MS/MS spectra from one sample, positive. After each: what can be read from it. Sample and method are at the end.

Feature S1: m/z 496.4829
strong (>30%): 170.1535 [C10H20NO+] 496.4823 [C30H62N3O2+ (precursor)]
medium (5-30%): 60.0445 [C2H6NO+] 171.1569 184.1691 [C11H22NO+] 310.3096 [C20H40NO+]
weak (<5%): 113.0958 [C7H13O+]
Ion C30H62N3O2+, likely [M+H]+ of C30H61N3O2; structure open. Likely class: Fatty Acyls. Confidence 0.90. tR 7.4 min.
Ranked candidates for C30H61N3O2 [M+H]+: CCCCCCCCCCCCCCCC(=O)NCCCCNCCCNC(=O)CCCCCC (in silico), p=11%; none of these, p=89%

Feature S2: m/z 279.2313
strong (>30%): 67.0542 [C5H7+] 81.0697 [C6H9+] 95.0853 [C7H11+] 109.1010 [C8H13+] 279.2312 [C18H31O2+ (precursor)]
medium (5-30%): 55.0544 [C4H7+] 69.0698 [C5H9+] 83.0853 [C6H11+] 93.0697 [C7H9+] 97.1010 [C7H13+] 107.0853 [C8H11+] 121.1009 123.1165 [C9H15+] 131.0853 [C10H11+] 133.1009 [C10H13+] 135.1166 [C10H15+] 137.1322 [C10H17+] 147.1165 [C11H15+] 149.1321 [C11H17+] 151.1478 [C11H19+] 159.1164 161.1320 [C12H17+] 173.1321 209.1532 [C13H21O2+] 245.2258 263.2364
weak (<5%): 79.0541 [C6H7+] 163.1477 [C12H19+]
The ion is C18H31O2+. Likely class: Fatty Acyls. Confidence 1.00. tR 7.6 min.

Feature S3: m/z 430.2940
strong (>30%): 214.1068 [C10H16NO4+] 412.2833 [C26H38NO3+]
medium (5-30%): 161.1320 [C12H17+] 163.1477 [C12H19+] 170.1171 [C9H16NO2+ from *c1c(O)c(C(C)CC)n(C)c1O] 182.1172 [C10H16NO2+] 196.0962 [C10H14NO3+ from *C(=O)c1c(O)c(C(C)CC)n(C)c1O] 196.1330 [C11H18NO2+] 213.1633 [C16H21+] 215.1102 225.1633 [C17H21+] 311.2936 316.2259 [C20H30NO2+] 340.2260 [C22H30NO2+] 358.2367 [C22H32NO3+ from *C1C=CC2CC(C)CC(C)C2C1C(=O)c1c(O)c(C(C)CC)n(C)c1O] 388.2836 [C24H38NO3+] 394.2729 [C26H36NO2+] 413.2866 430.2937 [C26H40NO4+ (precursor)]
weak (<5%): 119.0852 [C9H11+] 243.1736 [C17H23O+] 261.1847 [C17H25O2+ from *C(=O)C1C2C(C)CC(C)CC2C=CC1C1(C)OC1C] 355.2136 384.2894 [C25H38NO2+]
Level 2: C26H39NO4 | [M+H]+ | CCC(C)c1c(O)c(C(=O)C2C3C(C)CC(C)CC3C=CC2C2(C)OC2C)c(O)n1C. tR 7.6 min.

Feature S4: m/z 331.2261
strong (>30%): 95.0489 [C6H7O+] 95.0853 [C7H11+] 109.1010 [C8H13+] 121.1009 123.0438 [C7H7O2+] 135.1165 [C10H15+] 141.0544 [C7H9O3+] 189.1634 [C14H21+] 191.1791 [C14H23+] 295.2049 [C21H27O+] 313.2154 [C21H29O2+] 331.2260 [C21H31O3+ (precursor)]
medium (5-30%): 67.0542 [C5H7+] 69.0698 [C5H9+] 81.0697 [C6H9+] 93.0697 [C7H9+] 107.0853 [C8H11+] 119.0854 [C9H11+] 123.1166 [C9H15+] 133.1010 [C10H13+] 147.1165 [C11H15+] 149.1321 [C11H17+] 163.1477 [C12H19+] 187.1478 [C14H19+] 213.1272 [C15H17O+] 221.1160 [C13H17O3+] 231.1376 [C15H19O2+] 249.1476 [C15H21O3+]
Ion C21H31O3+, likely [M+H]+ of C21H30O3; structure open. Likely class: Prenol lipids. Confidence 0.89. tR 7.4 min.

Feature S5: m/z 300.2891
strong (>30%): 62.0601 [C2H8NO+]
medium (5-30%): 57.0701 [C4H9+] 71.0854 [C5H11+] 283.2623 [C18H35O2+] 300.2890 [C18H38NO2+ (precursor)]
Palmitoylethanolamide, C18H37NO2, [M+H]+, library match (level 2). SMILES C(CCCCC)CCCCCCCCCC(=O)NCCO The spectrum does not place double bonds or branches. tR 7.6 min.

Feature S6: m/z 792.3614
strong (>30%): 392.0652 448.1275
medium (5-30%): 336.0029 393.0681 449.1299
Not annotated. tR 7.4 min.

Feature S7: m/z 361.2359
strong (>30%): 69.0698 [C5H9+] 81.0697 [C6H9+] 95.0489 [C6H7O+] 95.0854 [C7H11+] 107.0853 [C8H11+] 109.1010 [C8H13+] 119.0853 [C9H11+] 121.1009 123.0438 [C7H7O2+] 129.0179 [C5H5O4+] 133.1009 [C10H13+] 145.1009 [C11H13+] 147.1165 [C11H15+] 155.0699 [C8H11O3+] 177.0906 [C11H13O2+] 185.0806 [C9H13O4+] 187.1478 [C14H19+] 189.1634 [C14H21+] 201.1634 [C15H21+] 301.2139 311.1999 [C21H27O2+] 319.1927 343.2256 [C22H31O3+] 361.2382 [C22H33O4+ (precursor)]
medium (5-30%): 93.0698 [C7H9+] 105.0696 [C8H9+] 159.1166 [C12H15+] 337.2039
The ion is C22H33O4+. Confidence 0.97. tR 7.5 min.

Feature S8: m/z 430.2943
strong (>30%): 214.1068 [C10H16NO4+] 412.2833 [C26H38NO3+]
medium (5-30%): 161.1321 [C12H17+] 163.1477 [C12H19+] 170.1171 [C9H16NO2+ from *c1c(O)c(C(C)CC)n(C)c1O] 182.1171 [C10H16NO2+] 196.0962 [C10H14NO3+ from *C(=O)c1c(O)c(C(C)CC)n(C)c1O] 196.1330 [C11H18NO2+] 213.1632 [C16H21+] 215.1103 225.1633 [C17H21+] 271.2050 316.2260 [C20H30NO2+] 340.2259 [C22H30NO2+] 358.2366 [C22H32NO3+ from *C1C=CC2CC(C)CC(C)C2C1C(=O)c1c(O)c(C(C)CC)n(C)c1O] 388.2835 [C24H38NO3+] 394.2730 [C26H36NO2+] 413.2868 430.2914 [C26H40NO4+ (precursor)]
weak (<5%): 119.0852 [C9H11+] 217.1946 [C16H25+] 243.1737 [C17H23O+] 384.2883 [C25H38NO2+]
[M+H]+ of C26H39NO4; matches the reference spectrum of CCC(C)c1c(O)c(C(=O)C2C3C(C)CC(C)CC3C=CC2C2(C)OC2C)c(O)n1C. tR 7.4 min.

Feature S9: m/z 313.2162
strong (>30%): 313.2152 [C21H29O2+ (precursor)]
medium (5-30%): 69.0698 [C5H9+] 81.0697 [C6H9+] 95.0853 [C7H11+] 105.0696 [C8H9+] 107.0488 [C7H7O+] 107.0852 [C8H11+] 109.1009 [C8H13+] 119.0852 [C9H11+] 121.0645 [C8H9O+] 121.1008 133.1008 [C10H13+] 145.1008 [C11H13+] 147.1164 [C11H15+] 149.0957 [C10H13O+] 159.1163 [C12H15+] 161.0956 [C11H13O+] 189.1632 [C14H21+] 201.1632 [C15H21+] 295.2048 [C21H27O+]
weak (<5%): 93.0697 [C7H9+] 125.0594 [C7H9O2+] 147.0801 [C10H11O+] 159.0800 [C11H11O+] 163.1113 [C11H15O+] 187.1477 [C14H19+] 191.1424 [C13H19O+] 271.1685 [C18H23O2+]
The ion is C21H29O2+. Confidence 1.00. tR 7.4 min.

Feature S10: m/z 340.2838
strong (>30%): 340.2835 [C20H38NO3+ (precursor)]
medium (5-30%): 60.0445 [C2H6NO+] 69.0698 [C5H9+] 81.0697 [C6H9+] 83.0853 [C6H11+] 95.0853 [C7H11+] 97.1010 [C7H13+] 109.1010 [C8H13+] 142.1587 [C9H20N+] 263.2362 [C18H31O+] 280.2628 [C18H34NO+] 298.2732 [C18H36NO2+]
weak (<5%): 55.0545 [C4H7+] 57.0700 [C4H9+] 67.0542 [C5H7+] 111.1166 [C8H15+] 119.0853 [C9H11+] 121.1008 123.1165 [C9H15+] 133.1009 [C10H13+] 135.1166 [C10H15+] 137.0957 [C9H13O+] 147.1164 [C11H15+] 154.1222 [C9H16NO+] 161.1319 [C12H17+] 172.1327 [C9H18NO2+] 245.2258 [C18H29+] 322.2731 [C20H36NO2+]
Ion C20H38NO3+, likely [M+H]+ of C20H37NO3; structure open. Confidence 0.80. tR 7.4 min.

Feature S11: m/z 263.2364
strong (>30%): 67.0542 [C5H7+] 81.0697 [C6H9+] 95.0853 [C7H11+] 109.1010 [C8H13+] 245.2258 [C18H29+] 263.2363 [C18H31O+ (precursor)]
medium (5-30%): 57.0701 [C4H9+] 69.0698 [C5H9+] 83.0853 [C6H11+] 93.0697 [C7H9+] 95.0490 [C6H7O+] 107.0853 [C8H11+] 119.0853 [C9H11+] 121.1009 123.0438 123.1165 [C9H15+] 133.1009 [C10H13+] 135.1165 [C10H15+] 137.1322 [C10H17+] 147.1165 [C11H15+] 149.1321 [C11H17+] 161.1321 [C12H17+] 163.1477 [C12H19+] 165.1634 [C12H21+] 175.1478 [C13H19+] 203.1427 213.1269 231.1375
The ion is C18H31O+. Likely class: Fatty Acyls. Confidence 1.00. tR 7.5 min.

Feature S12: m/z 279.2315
strong (>30%): 67.0542 [C5H7+] 81.0697 [C6H9+] 95.0853 [C7H11+] 109.1010 [C8H13+] 279.2314 [C18H31O2+ (precursor)]
medium (5-30%): 55.0544 [C4H7+] 69.0698 [C5H9+] 79.0541 [C6H7+] 83.0853 [C6H11+] 93.0697 [C7H9+] 97.1010 [C7H13+] 99.0803 [C6H11O+] 107.0853 [C8H11+] 121.1010 123.1165 [C9H15+] 131.0852 [C10H11+] 133.1009 [C10H13+] 135.1166 [C10H15+] 137.1322 [C10H17+] 147.1165 [C11H15+] 149.0230 149.1322 [C11H17+] 151.1478 [C11H19+] 159.1166 173.1320 187.1477 209.1529 [C13H21O2+] 261.2205 [C18H29O+]
The ion is C18H31O2+. Likely class: Fatty Acyls. Confidence 1.00. tR 7.4 min.

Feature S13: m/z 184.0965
strong (>30%): 139.0751 [C8H11O2+] 184.0964 [C9H14NO3+ (precursor)]
medium (5-30%): 125.0594 [C7H9O2+] 157.0855 [C8H13O3+] 166.0859 [C9H12NO2+] 167.0699 [C9H11O3+]
weak (<5%): 72.0806 [C4H10N+] 97.0646 [C6H9O+] 111.0802 [C7H11O+] 121.0645 [C8H9O+] 124.0754 [C7H10NO+] 140.0785 142.0496 [C6H8NO3+] 142.0860 [C7H12NO2+]
Ion C9H14NO3+, likely [M+H]+ of C9H13NO3; structure open. Confidence 0.93. tR 7.5 min.
Ranked candidates for C9H13NO3 [M+H]+: 3-Aipta, CC(=O)C1=C(O)C(C(C)C)NC1=O, p=15%; none of these, p=85%

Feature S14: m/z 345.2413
strong (>30%): 95.0489 [C6H7O+] 109.1009 [C8H13+] 123.0437 [C7H7O2+] 135.1165 [C10H15+] 155.0699 [C8H11O3+] 189.1633 [C14H21+] 191.1790 [C14H23+] 295.2048 [C21H27O+] 327.2307 [C22H31O2+] 345.2413 [C22H33O3+ (precursor)]
medium (5-30%): 67.0542 [C5H7+] 81.0332 [C5H5O+] 81.0697 [C6H9+] 93.0697 [C7H9+] 95.0853 [C7H11+] 107.0853 [C8H11+] 119.0852 [C9H11+] 121.1009 125.0594 [C7H9O2+] 145.1008 [C11H13+] 149.1321 [C11H17+] 185.1322 [C14H17+] 187.1476 [C14H19+] 201.1635 [C15H21+] 213.1271 [C15H17O+] 231.1371 [C15H19O2+] 267.2101 [C20H27+] 313.2153 [C21H29O2+]
The ion is C22H33O3+. Likely class: Prenol lipids. Confidence 1.00. tR 7.4 min.

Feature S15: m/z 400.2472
strong (>30%): 145.1009 [C11H13+] 196.0965 [C10H14NO3+] 201.1634 [C15H21+] 400.2471 [C24H34NO4+ (precursor)]
medium (5-30%): 79.0541 [C6H7+] 81.0697 [C6H9+] 84.0442 [C4H6NO+] 93.0697 [C7H9+] 95.0853 [C7H11+] 105.0697 [C8H9+] 107.0853 [C8H11+] 109.1010 [C8H13+] 119.0853 [C9H11+] 121.1010 131.0853 [C10H11+] 133.1010 [C10H13+] 152.0339 [C7H6NO3+] 152.0703 [C8H10NO2+] 159.1165 [C12H15+] 163.1478 [C12H19+] 178.0859 [C10H12NO2+] 182.0808 [C9H12NO3+] 188.0551 200.0914 202.1668 229.1948 382.2366 [C24H32NO3+] 382.3669
Level 3: C24H33NO4 | [M+H]+ | Altersetin or isomer | CC=CC=CC1C=CC2CC(C)CCC2C1(C)C(O)=C1C(=O)C(C(C)O)N=C1O The isomer CC=CC=CC1C=CC2CC(C)CCC2C1(C)C(=O)c1c(O)[nH]c(C(C)O)c1O fits about as well. Class: Organoheterocyclic compounds / Pyrrolines. tR 7.4 min.

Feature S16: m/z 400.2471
strong (>30%): 196.0965 [C10H14NO3+] 201.1633 [C15H21+] 400.2461 [C24H34NO4+ (precursor)]
medium (5-30%): 60.0445 79.0541 [C6H7+] 81.0697 [C6H9+] 84.0442 [C4H6NO+] 93.0697 [C7H9+] 95.0854 [C7H11+] 105.0697 [C8H9+] 107.0853 [C8H11+] 109.1010 [C8H13+] 119.0854 [C9H11+] 121.1009 144.1382 145.1009 [C11H13+] 152.0339 [C7H6NO3+] 159.1165 [C12H15+] 178.0859 [C10H12NO2+] 182.0808 [C9H12NO3+] 188.0550 200.0912 202.1669 229.1946 282.2785 300.2888 332.1847 [C19H26NO4+] 382.2363 [C24H32NO3+]
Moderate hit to Altersetin, CC=CC=CC1C=CC2CC(C)CCC2C1(C)C(O)=C1C(=O)C(C(C)O)N=C1O; C24H33NO4 as [M+H]+. The formula is firmer than the structure. The spectrum does not separate it from CC=CC=CC1C=CC2CC(C)CCC2C1(C)C(=O)c1c(O)[nH]c(C(C)O)c1O. tR 7.6 min.

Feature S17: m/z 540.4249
strong (>30%): 123.1165 [C9H15+] 283.2623 [C18H35O2+] 340.3198 [C21H42NO2+] 540.4245 [C31H58NO6+ (precursor)]
medium (5-30%): 81.0697 [C6H9+] 84.0806 [C5H10N+] 102.0911 [C5H12NO+] 341.3232
weak (<5%): 284.2657 366.3354 [C23H44NO2+]
The ion is C31H58NO6+. Likely class: Fatty Acyls. Confidence 0.99. tR 7.4 min.

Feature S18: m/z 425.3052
strong (>30%): 69.0698 [C5H9+] 81.0698 [C6H9+] 83.0854 [C6H11+] 425.3038 [C28H41O3+ (precursor)]
medium (5-30%): 55.0545 [C4H7+] 57.0701 [C4H9+] 67.0543 [C5H7+] 93.0697 [C7H9+] 95.0853 [C7H11+] 97.1011 [C7H13+] 107.0853 [C8H11+] 109.1010 [C8H13+] 121.1010 123.1165 [C9H15+] 133.1010 [C10H13+] 135.1166 [C10H15+] 137.1323 [C10H17+] 147.1164 [C11H15+] 163.1478 [C12H19+] 173.0958 [C12H13O+] 189.0904 [C12H13O2+] 199.1118 [C14H15O+] 203.1063 [C13H15O2+] 282.1605 [C19H22O2+•] 283.1685 [C19H23O2+] 365.1931 389.2839 [C28H37O+] 407.2940 [C28H39O2+]
The ion is C28H41O3+. Likely class: Steroids and steroid derivatives. Confidence 1.00. tR 7.6 min.

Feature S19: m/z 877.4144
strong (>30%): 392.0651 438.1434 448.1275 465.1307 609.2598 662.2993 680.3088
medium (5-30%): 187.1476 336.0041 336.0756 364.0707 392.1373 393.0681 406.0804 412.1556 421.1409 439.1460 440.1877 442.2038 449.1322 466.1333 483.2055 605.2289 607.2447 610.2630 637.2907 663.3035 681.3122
Not annotated. tR 7.6 min.

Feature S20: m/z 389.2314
strong (>30%): 179.0335 [C9H7O4+] 181.0491 [C9H9O4+] 197.0441 [C9H9O5+] 371.2207 [C23H31O4+]
medium (5-30%): 81.0697 [C6H9+] 95.0854 [C7H11+] 107.0854 [C8H11+] 109.1010 [C8H13+] 123.1165 [C9H15+] 135.1166 [C10H15+] 137.1323 [C10H17+] 177.1635 [C13H21+] 198.0476 221.0804 [C12H13O4+] 247.0958 [C14H15O4+] 261.1115 [C15H17O4+] 289.1426 [C17H21O4+] 348.2871 372.2242
weak (<5%): 69.0699 [C5H9+] 121.1009 149.1322 [C11H17+] 193.0490 [C10H9O4+] 195.0647 [C10H11O4+] 275.1273 [C16H19O4+]
The ion is C23H33O5+. Confidence 0.99. tR 7.6 min.

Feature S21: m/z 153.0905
strong (>30%): 111.0802 [C7H11O+] 135.0802 [C9H11O+] 153.0907 [C9H13O2+ (precursor)]
medium (5-30%): 55.0181 [C3H3O+] 79.0541 [C6H7+] 88.0041 89.0017 93.0697 [C7H9+] 97.0283 [C5H5O2+] 98.0070 107.0853 [C8H11+] 110.0599 111.0200 111.0439 [C6H7O2+] 112.0177 112.0390 115.0387 125.0959 [C8H13O+] 136.0390
weak (<5%): 69.0698 [C5H9+] 81.0697 [C6H9+] 83.0490 [C5H7O+] 91.0540 [C7H7+] 97.0094 97.0646 [C6H9O+] 100.0141 109.0646 [C7H9O+] 113.0342
The ion is C9H13O2+. Confidence 0.97. tR 7.5 min.

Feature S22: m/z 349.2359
strong (>30%): 81.0697 [C6H9+] 95.0490 [C6H7O+] 95.0853 [C7H11+] 109.1010 [C8H13+] 123.0438 [C7H7O2+] 141.0544 [C7H9O3+] 221.1165 [C13H17O3+] 313.2152 [C21H29O2+] 331.2256 [C21H31O3+] 349.2360 [C21H33O4+ (precursor)]
medium (5-30%): 67.0542 [C5H7+] 69.0699 [C5H9+] 85.0646 [C5H9O+] 93.0697 [C7H9+] 99.0802 [C6H11O+] 107.0853 [C8H11+] 110.1043 119.0853 [C9H11+] 121.1009 135.1166 [C10H15+] 147.1166 [C11H15+] 149.1323 [C11H17+] 185.0957 [C13H13O+] 189.1639 [C14H21+] 203.1063 [C13H15O2+] 209.1896 [C14H25O+] 213.1269 295.2047 [C21H27O+]
The ion is C21H33O4+. Confidence 1.00. tR 7.5 min.

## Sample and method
Source: Alternaria
MS platform: Q Exactive
Sample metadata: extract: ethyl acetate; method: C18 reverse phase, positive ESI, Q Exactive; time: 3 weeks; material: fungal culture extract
Dataset: Chemical and Genetic Fungal Diversity
Tags: LCMS, ALTERNARIA
Accession: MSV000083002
